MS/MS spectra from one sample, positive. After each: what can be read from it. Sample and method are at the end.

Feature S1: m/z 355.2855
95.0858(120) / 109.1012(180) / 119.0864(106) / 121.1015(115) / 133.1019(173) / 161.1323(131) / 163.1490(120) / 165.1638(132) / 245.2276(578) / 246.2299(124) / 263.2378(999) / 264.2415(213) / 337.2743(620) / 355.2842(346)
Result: Ion C21H39O4+, likely [M+H]+ of C21H38O4; structure open. Likely class: Fatty Acyls. Observed at 6.6 min.
Annotated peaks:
  355.2842: C21H39O4+ (precursor)
  337.2743: C21H37O3+ (H2O lost)
  263.2378: C18H31O+ (C3H8O3 lost)
  245.2276: C18H29+
  165.1638: C12H21+
  163.1490: C12H19+
  161.1323: C12H17+
  133.1019: C10H13+
  121.1015: C9H13+
  119.0864: C9H11+
  109.1012: C8H13+
  95.0858: C7H11+

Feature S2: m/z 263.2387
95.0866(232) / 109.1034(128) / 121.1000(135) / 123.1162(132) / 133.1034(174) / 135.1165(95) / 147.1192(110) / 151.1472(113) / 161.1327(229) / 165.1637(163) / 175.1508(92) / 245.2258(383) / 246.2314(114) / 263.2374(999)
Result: Composition C18H31O+; not identified further. Likely class: Fatty Acyls. May be an in-source fragment. Possibly an in-source product of S1. Observed at 6.6 min.
Annotated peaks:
  263.2374: C18H31O+ (precursor)
  245.2258: C18H29+ (H2O lost)
  165.1637: C12H21+ (C6H10O lost)
  161.1327: C12H17+
  151.1472: C11H19+
  135.1165: C10H15+
  123.1162: C9H15+
  121.1000: C9H13+
  95.0866: C7H11+

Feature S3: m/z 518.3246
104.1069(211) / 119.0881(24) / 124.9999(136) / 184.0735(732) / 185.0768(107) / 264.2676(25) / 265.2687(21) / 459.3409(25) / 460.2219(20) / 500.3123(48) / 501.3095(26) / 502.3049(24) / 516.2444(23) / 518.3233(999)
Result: [M+H]+ of LPC 18:3, C26H48NO7P (rule-based lipid annotation). Observed at 6.0 min.
Annotated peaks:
  518.3233: C26H49NO7P+ (precursor)
  500.3123: C26H47NO6P+ (H2O lost)
  184.0735: C5H15NO4P+
  124.9999: C2H6O4P+
  104.1069: C5H14NO+

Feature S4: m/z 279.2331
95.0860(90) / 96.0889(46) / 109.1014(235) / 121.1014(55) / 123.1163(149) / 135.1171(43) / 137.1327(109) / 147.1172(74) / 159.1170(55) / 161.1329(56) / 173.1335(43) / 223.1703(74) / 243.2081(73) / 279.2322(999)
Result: Composition C18H31O2+; not identified further. Observed at 6.8 min.
Annotated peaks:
  279.2322: C18H31O2+ (precursor)
  223.1703: C14H23O2+ (C4H8 lost)
  161.1329: C12H17+
  147.1172: C11H15+
  137.1327: C10H17+
  135.1171: C10H15+
  123.1163: C9H15+
  121.1014: C9H13+
  109.1014: C8H13+
  95.0860: C7H11+

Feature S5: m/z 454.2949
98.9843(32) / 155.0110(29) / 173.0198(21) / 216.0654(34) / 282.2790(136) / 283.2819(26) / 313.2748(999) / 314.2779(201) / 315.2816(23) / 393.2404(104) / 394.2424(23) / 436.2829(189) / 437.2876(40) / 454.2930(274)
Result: [M+H]+ of LPE 16:0, C21H44NO7P (rule-based lipid annotation). Observed at 6.8 min.
Annotated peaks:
  454.2930: C21H45NO7P+ (precursor)
  436.2829: C21H43NO6P+ (H2O lost)
  393.2404: C19H38O6P+ (C2H7NO lost)
  313.2748: C19H37O3+
  282.2790: C18H36NO+

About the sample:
Source: Homo sapiens
Mass spectrometer: maXis
Study design: Fecal samples from people with cystic fibrosis were profiled by LC-MS for GNPS analysis.
Material: feces
Clinical group: cystic fibrosis
Data set: CF Fecal study
